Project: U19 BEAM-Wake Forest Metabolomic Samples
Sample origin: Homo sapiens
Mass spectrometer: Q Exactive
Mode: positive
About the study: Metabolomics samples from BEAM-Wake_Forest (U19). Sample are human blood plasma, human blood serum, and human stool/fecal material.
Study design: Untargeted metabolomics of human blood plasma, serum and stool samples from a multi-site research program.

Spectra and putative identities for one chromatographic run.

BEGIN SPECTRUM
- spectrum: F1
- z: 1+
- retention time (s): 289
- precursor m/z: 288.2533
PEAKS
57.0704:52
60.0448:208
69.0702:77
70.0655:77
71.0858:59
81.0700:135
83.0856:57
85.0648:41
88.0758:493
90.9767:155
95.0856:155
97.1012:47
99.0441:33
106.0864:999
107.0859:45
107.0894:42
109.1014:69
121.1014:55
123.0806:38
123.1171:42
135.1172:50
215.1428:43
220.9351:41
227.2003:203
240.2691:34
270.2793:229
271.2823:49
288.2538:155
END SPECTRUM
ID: Level 3: C16H33NO3 | [M+H]+ | Lauryl diethanolamide or isomer | CCCCCCCCCCCC(=O)N(CCO)CCO Chain isomers are possible.
Peaks:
- 288.2538 = precursor
- 227.2003 = C14H27O2+
- 109.1014 = C8H13+
- 106.0864 = C4H12NO2+
- 97.1012 = C7H13+
- 95.0856 = C7H11+
- 88.0758 = C4H10NO+
- 83.0856 = C6H11+
- 81.0700 = C6H9+
- 71.0858 = C5H11+
- 70.0655 = C4H8N+
- 69.0702 = C5H9+

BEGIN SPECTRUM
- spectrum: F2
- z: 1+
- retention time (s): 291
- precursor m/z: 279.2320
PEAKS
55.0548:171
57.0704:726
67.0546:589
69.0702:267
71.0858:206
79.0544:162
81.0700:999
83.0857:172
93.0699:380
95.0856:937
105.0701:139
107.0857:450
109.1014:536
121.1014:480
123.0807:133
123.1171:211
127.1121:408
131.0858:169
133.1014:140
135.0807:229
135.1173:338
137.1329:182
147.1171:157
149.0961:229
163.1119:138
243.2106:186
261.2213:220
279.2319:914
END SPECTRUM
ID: The ion is C18H31O2+.
Peaks:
- 279.2319 = precursor
- 261.2213 = C18H29O+
- 243.2106 = C18H27+
- 163.1119 = C11H15O+
- 149.0961 = C10H13O+
- 147.1171 = C11H15+
- 137.1329 = C10H17+
- 135.1173 = C10H15+
- 135.0807 = C9H11O+
- 133.1014 = C10H13+
- 131.0858 = C10H11+
- 127.1121 = C8H15O+
- 123.1171 = C9H15+
- 123.0807 = C8H11O+
- 121.1014 = C9H13+
- 109.1014 = C8H13+
- 107.0857 = C8H11+
- 105.0701 = C8H9+
- 95.0856 = C7H11+
- 93.0699 = C7H9+
- 83.0857 = C6H11+
- 81.0700 = C6H9+
- 79.0544 = C6H7+
- 71.0858 = C5H11+
- 69.0702 = C5H9+
- 67.0546 = C5H7+
- 57.0704 = C4H9+
- 55.0548 = C4H7+

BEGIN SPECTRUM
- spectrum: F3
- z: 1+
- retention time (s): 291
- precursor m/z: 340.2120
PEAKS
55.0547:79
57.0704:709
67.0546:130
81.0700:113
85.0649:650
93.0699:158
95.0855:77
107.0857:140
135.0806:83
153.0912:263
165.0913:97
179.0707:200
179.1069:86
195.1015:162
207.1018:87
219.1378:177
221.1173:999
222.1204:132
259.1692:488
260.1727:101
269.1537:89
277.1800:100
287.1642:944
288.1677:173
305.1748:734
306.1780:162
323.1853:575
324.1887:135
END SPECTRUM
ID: Ion C18H30NO5+, likely [M+NH4]+ of C18H26O5; structure open.
Peaks:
- 323.1853 = C18H27O5+
- 305.1748 = C18H25O4+
- 287.1642 = C18H23O3+
- 277.1800 = C17H25O3+
- 269.1537 = C18H21O2+
- 259.1692 = C17H23O2+
- 221.1173 = C13H17O3+
- 219.1378 = C14H19O2+
- 207.1018 = C12H15O3+
- 195.1015 = C11H15O3+
- 179.1069 = C11H15O2+
- 179.0707 = C10H11O3+
- 165.0913 = C10H13O2+
- 153.0912 = C9H13O2+
- 135.0806 = C9H11O+
- 107.0857 = C8H11+
- 95.0855 = C7H11+
- 93.0699 = C7H9+
- 85.0649 = C5H9O+
- 81.0700 = C6H9+
- 67.0546 = C5H7+
- 57.0704 = C4H9+
- 55.0547 = C4H7+

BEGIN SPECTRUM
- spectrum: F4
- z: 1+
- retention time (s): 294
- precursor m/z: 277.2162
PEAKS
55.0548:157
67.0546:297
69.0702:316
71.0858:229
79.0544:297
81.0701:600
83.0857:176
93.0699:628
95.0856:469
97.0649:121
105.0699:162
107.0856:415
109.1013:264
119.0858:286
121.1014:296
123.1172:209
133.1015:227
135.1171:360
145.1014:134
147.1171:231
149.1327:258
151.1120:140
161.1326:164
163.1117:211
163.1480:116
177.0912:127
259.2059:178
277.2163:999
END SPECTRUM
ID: The ion is C18H29O2+.
Peaks:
- 277.2163 = precursor
- 259.2059 = C18H27O+
- 177.0912 = C11H13O2+
- 163.1480 = C12H19+
- 163.1117 = C11H15O+
- 161.1326 = C12H17+
- 151.1120 = C10H15O+
- 149.1327 = C11H17+
- 147.1171 = C11H15+
- 145.1014 = C11H13+
- 135.1171 = C10H15+
- 133.1015 = C10H13+
- 123.1172 = C9H15+
- 121.1014 = C9H13+
- 119.0858 = C9H11+
- 109.1013 = C8H13+
- 107.0856 = C8H11+
- 105.0699 = C8H9+
- 97.0649 = C6H9O+
- 95.0856 = C7H11+
- 93.0699 = C7H9+
- 83.0857 = C6H11+
- 81.0701 = C6H9+
- 79.0544 = C6H7+
- 71.0858 = C5H11+
- 69.0702 = C5H9+
- 67.0546 = C5H7+
- 55.0548 = C4H7+

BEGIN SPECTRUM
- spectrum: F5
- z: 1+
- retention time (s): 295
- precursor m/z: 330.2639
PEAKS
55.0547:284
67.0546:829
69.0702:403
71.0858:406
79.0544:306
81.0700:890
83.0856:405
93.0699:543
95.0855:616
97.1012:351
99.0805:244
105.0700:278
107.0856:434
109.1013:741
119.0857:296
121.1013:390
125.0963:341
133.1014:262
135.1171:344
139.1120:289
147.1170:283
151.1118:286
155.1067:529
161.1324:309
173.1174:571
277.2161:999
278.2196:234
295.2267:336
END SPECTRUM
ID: Ion C18H36NO4+, likely [M+NH4]+ of C18H32O4; structure open.
Peaks:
- 295.2267 = C18H31O3+
- 277.2161 = C18H29O2+
- 173.1174 = C9H17O3+
- 161.1324 = C12H17+
- 155.1067 = C9H15O2+
- 151.1118 = C10H15O+
- 147.1170 = C11H15+
- 139.1120 = C9H15O+
- 135.1171 = C10H15+
- 133.1014 = C10H13+
- 125.0963 = C8H13O+
- 121.1013 = C9H13+
- 119.0857 = C9H11+
- 109.1013 = C8H13+
- 107.0856 = C8H11+
- 105.0700 = C8H9+
- 99.0805 = C6H11O+
- 97.1012 = C7H13+
- 95.0855 = C7H11+
- 93.0699 = C7H9+
- 83.0856 = C6H11+
- 81.0700 = C6H9+
- 79.0544 = C6H7+
- 71.0858 = C5H11+
- 69.0702 = C5H9+
- 67.0546 = C5H7+
- 55.0547 = C4H7+

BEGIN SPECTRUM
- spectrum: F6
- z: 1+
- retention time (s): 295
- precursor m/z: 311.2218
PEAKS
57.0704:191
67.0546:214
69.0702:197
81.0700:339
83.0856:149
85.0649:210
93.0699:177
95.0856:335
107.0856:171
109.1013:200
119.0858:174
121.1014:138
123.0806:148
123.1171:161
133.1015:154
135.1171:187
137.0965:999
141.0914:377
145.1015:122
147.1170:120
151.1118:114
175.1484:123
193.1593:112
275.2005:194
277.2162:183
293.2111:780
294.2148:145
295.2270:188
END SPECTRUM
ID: The ion is C18H31O4+.
Peaks:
- 293.2111 = C18H29O3+
- 275.2005 = C18H27O2+
- 193.1593 = C13H21O+
- 175.1484 = C13H19+
- 151.1118 = C10H15O+
- 147.1170 = C11H15+
- 145.1015 = C11H13+
- 141.0914 = C8H13O2+
- 137.0965 = C9H13O+
- 135.1171 = C10H15+
- 133.1015 = C10H13+
- 123.1171 = C9H15+
- 123.0806 = C8H11O+
- 121.1014 = C9H13+
- 119.0858 = C9H11+
- 109.1013 = C8H13+
- 107.0856 = C8H11+
- 95.0856 = C7H11+
- 93.0699 = C7H9+
- 85.0649 = C5H9O+
- 83.0856 = C6H11+
- 81.0700 = C6H9+
- 69.0702 = C5H9+
- 67.0546 = C5H7+
- 57.0704 = C4H9+

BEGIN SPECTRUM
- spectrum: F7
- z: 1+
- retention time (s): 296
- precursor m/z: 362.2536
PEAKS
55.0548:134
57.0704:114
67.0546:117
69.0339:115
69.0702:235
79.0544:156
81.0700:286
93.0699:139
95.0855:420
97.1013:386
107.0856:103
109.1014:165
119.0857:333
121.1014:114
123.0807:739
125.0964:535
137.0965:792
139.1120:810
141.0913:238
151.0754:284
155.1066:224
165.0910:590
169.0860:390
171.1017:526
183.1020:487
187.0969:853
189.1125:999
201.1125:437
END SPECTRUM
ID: The ion is C18H36NO6+.
Peaks:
- 201.1125 = C10H17O4+
- 189.1125 = C9H17O4+
- 187.0969 = C9H15O4+
- 183.1020 = C10H15O3+
- 171.1017 = C9H15O3+
- 169.0860 = C9H13O3+
- 165.0910 = C10H13O2+
- 155.1066 = C9H15O2+
- 151.0754 = C9H11O2+
- 141.0913 = C8H13O2+
- 139.1120 = C9H15O+
- 137.0965 = C9H13O+
- 125.0964 = C8H13O+
- 123.0807 = C8H11O+
- 121.1014 = C9H13+
- 119.0857 = C9H11+
- 109.1014 = C8H13+
- 107.0856 = C8H11+
- 97.1013 = C7H13+
- 95.0855 = C7H11+
- 93.0699 = C7H9+
- 81.0700 = C6H9+
- 79.0544 = C6H7+
- 69.0702 = C5H9+
- 69.0339 = C4H5O+
- 67.0546 = C5H7+
- 57.0704 = C4H9+
- 55.0548 = C4H7+

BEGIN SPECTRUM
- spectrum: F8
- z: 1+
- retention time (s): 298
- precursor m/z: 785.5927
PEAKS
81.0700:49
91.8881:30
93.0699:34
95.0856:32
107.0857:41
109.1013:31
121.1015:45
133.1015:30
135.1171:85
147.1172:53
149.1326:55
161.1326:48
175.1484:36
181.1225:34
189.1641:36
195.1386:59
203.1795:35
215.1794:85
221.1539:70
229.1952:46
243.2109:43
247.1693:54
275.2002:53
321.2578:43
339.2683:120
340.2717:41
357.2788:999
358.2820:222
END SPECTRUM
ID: The ion is C48H81O8+.
Ranked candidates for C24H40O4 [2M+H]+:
- 30% Deoxycholic acid, CC(CCC(=O)O)C1CCC2C3CCC4CC(O)CCC4(C)C3CC(O)C12C
- 13% ChenoDeoxyCholic acid, CC(CCC(=O)O)C1CCC2C3C(O)CC4CC(O)CCC4(C)C3CCC12C
- 5% Hyodeoxycholic acid, CC(CCC(=O)O)C1CCC2C3CC(O)C4CC(O)CCC4(C)C3CCC12C
- 4% CC(CCC(=O)O)C1CCC2C3CCC4CC(O)CCC4(C)C3C(O)CC12C
- 3% 1beta,3alpha-Dihydroxy-5beta-cholan-24-oic Acid, CC(CCC(=O)O)C1CCC2C3CCC4CC(O)CC(O)C4(C)C3CCC12C
- 45% none of these
Peaks:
- 357.2788 = C24H37O2+
- 339.2683 = C24H35O+
- 321.2578 = C24H33+
- 275.2002 = C18H27O2+
- 247.1693 = C16H23O2+
- 243.2109 = C18H27+
- 229.1952 = C17H25+
- 221.1539 = C14H21O2+
- 215.1794 = C16H23+
- 195.1386 = C12H19O2+
- 161.1326 = C12H17+
- 149.1326 = C11H17+
- 147.1172 = C11H15+
- 135.1171 = C10H15+
- 121.1015 = C9H13+
- 107.0857 = C8H11+
- 81.0700 = C6H9+

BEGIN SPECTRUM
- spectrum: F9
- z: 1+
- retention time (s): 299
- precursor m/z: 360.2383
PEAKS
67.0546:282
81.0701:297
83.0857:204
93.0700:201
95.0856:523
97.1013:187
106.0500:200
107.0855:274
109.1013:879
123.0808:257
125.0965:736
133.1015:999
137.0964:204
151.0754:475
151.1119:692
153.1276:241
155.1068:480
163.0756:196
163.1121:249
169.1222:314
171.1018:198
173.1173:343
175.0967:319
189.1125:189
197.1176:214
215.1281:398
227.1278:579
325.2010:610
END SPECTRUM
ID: The ion is C18H34NO6+.
Peaks:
- 325.2010 = C18H29O5+
- 227.1278 = C12H19O4+
- 215.1281 = C11H19O4+
- 197.1176 = C11H17O3+
- 189.1125 = C9H17O4+
- 175.0967 = C8H15O4+
- 173.1173 = C9H17O3+
- 171.1018 = C9H15O3+
- 169.1222 = C10H17O2+
- 163.1121 = C11H15O+
- 163.0756 = C10H11O2+
- 155.1068 = C9H15O2+
- 153.1276 = C10H17O+
- 151.1119 = C10H15O+
- 151.0754 = C9H11O2+
- 137.0964 = C9H13O+
- 133.1015 = C10H13+
- 125.0965 = C8H13O+
- 123.0808 = C8H11O+
- 109.1013 = C8H13+
- 107.0855 = C8H11+
- 97.1013 = C7H13+
- 95.0856 = C7H11+
- 93.0700 = C7H9+
- 83.0857 = C6H11+
- 81.0701 = C6H9+
- 67.0546 = C5H7+

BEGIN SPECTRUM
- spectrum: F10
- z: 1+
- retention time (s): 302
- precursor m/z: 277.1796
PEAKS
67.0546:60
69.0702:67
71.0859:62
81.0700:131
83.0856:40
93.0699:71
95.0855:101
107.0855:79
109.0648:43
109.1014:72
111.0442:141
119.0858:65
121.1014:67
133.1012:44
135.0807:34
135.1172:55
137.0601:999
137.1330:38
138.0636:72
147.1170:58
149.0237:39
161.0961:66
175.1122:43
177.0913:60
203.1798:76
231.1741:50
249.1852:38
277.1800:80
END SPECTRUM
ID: The ion is C17H25O3+.
Peaks:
- 277.1800 = precursor
- 231.1741 = C16H23O+
- 203.1798 = C15H23+
- 177.0913 = C11H13O2+
- 175.1122 = C12H15O+
- 161.0961 = C11H13O+
- 147.1170 = C11H15+
- 137.0601 = C8H9O2+
- 135.1172 = C10H15+
- 133.1012 = C10H13+
- 121.1014 = C9H13+
- 119.0858 = C9H11+
- 111.0442 = C6H7O2+
- 109.1014 = C8H13+
- 109.0648 = C7H9O+
- 107.0855 = C8H11+
- 95.0855 = C7H11+
- 93.0699 = C7H9+
- 83.0856 = C6H11+
- 81.0700 = C6H9+
- 71.0859 = C5H11+
- 69.0702 = C5H9+
- 67.0546 = C5H7+

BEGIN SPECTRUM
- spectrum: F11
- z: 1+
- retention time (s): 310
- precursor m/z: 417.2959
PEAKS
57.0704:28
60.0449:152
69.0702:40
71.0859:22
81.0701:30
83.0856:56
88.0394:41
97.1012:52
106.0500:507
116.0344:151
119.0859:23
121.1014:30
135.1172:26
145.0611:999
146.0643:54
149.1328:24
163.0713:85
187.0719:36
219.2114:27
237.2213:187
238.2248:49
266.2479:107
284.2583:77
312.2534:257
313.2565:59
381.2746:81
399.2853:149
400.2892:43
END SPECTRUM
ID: Ion C21H41N2O6+, likely [M+H]+ of C21H40N2O6; structure open. Class: Carboxylic acids and derivatives.
Ranked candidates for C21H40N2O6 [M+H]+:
- 15% CCCCCCCCCCCCCC(O)CC(=O)NCC(=O)NC(CO)C(=O)O (in silico)
- 6% CC(C)CCCCCCCCCCC(O)CC(=O)NCC(=O)NC(CO)C(=O)O (in silico)
- 79% none of these
Peaks:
- 399.2853 = C21H39N2O5+
- 381.2746 = C21H37N2O4+
- 312.2534 = C18H34NO3+
- 284.2583 = C17H34NO2+
- 266.2479 = C17H32NO+
- 237.2213 = C16H29O+
- 163.0713 = C5H11N2O4+
- 145.0611 = C5H9N2O3+
- 116.0344 = C4H6NO3+
- 106.0500 = C3H8NO3+
- 97.1012 = C7H13+
- 88.0394 = C3H6NO2+
- 83.0856 = C6H11+
- 69.0702 = C5H9+
- 60.0449 = C2H6NO+

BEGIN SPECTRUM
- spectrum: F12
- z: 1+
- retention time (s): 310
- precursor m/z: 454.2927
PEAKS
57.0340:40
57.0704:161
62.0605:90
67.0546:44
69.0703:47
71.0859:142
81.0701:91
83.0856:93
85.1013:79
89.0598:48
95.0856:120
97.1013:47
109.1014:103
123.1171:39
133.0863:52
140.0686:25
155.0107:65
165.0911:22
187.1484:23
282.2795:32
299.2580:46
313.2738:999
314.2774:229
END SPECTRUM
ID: Fragments are those of a lysophosphatidylethanolamine. Mass fits LPE 16:0, C21H44NO7P, as [M+H]+.
Peaks:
- 313.2738 = C19H37O3+
- 299.2580 = C18H35O3+
- 155.0107 = C3H8O5P+
- 133.0863 = C6H13O3+
- 109.1014 = C8H13+
- 97.1013 = C7H13+
- 95.0856 = C7H11+
- 89.0598 = C4H9O2+
- 85.1013 = C6H13+
- 83.0856 = C6H11+
- 81.0701 = C6H9+
- 71.0859 = C5H11+
- 69.0703 = C5H9+
- 67.0546 = C5H7+
- 62.0605 = C2H8NO+
- 57.0704 = C4H9+
- 57.0340 = C3H5O+
